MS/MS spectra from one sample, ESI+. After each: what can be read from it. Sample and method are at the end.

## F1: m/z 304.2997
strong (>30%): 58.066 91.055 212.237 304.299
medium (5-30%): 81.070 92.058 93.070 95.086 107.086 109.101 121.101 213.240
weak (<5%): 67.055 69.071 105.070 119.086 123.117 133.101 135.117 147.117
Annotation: Benzododecinium, CCCCCCCCCCCC[N+](C)(C)Cc1ccccc1 or a close isomer (C21H38N, [M]+). Class: Benzene and substituted derivatives. It comes off at 550 s.
Possible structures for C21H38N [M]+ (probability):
Benzododecinium, CCCCCCCCCCCC[N+](C)(C)Cc1ccccc1: 90%
other: 10%

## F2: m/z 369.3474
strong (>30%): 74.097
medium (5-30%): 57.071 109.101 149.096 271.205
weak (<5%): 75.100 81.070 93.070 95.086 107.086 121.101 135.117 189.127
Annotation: The ion is C22H45N2O2+. It comes off at 550 s.

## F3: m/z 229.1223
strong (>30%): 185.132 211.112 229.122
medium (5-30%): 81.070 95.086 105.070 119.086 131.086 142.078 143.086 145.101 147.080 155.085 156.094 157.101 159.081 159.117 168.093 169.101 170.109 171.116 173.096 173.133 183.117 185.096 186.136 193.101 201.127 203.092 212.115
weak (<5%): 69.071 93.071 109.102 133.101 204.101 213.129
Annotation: The ion is C15H17O2+. It comes off at 550 s.

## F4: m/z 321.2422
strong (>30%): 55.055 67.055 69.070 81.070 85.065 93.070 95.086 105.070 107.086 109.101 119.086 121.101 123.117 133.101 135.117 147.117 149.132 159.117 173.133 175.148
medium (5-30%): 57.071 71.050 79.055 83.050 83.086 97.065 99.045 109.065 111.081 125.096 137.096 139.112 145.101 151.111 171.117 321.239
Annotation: The ion is C20H33O3+. It comes off at 551 s.

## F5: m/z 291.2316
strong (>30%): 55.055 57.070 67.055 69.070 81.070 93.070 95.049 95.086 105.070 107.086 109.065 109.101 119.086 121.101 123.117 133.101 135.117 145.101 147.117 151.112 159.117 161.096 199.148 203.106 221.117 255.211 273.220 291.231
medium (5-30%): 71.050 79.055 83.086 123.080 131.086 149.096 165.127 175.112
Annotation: The ion is C19H31O2+. It comes off at 551 s.

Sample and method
Source given for the study: environmental samples
MS platform: Q Exactive HF
Study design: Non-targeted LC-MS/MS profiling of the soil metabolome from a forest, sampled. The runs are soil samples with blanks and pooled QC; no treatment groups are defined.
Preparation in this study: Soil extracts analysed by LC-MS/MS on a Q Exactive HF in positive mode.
Sample metadata: setting: forest; method: positive mode LC-MS/MS, Q Exactive HF; material: forest soil
Study: Tuebingen Forest Soil Meta-Metabolome
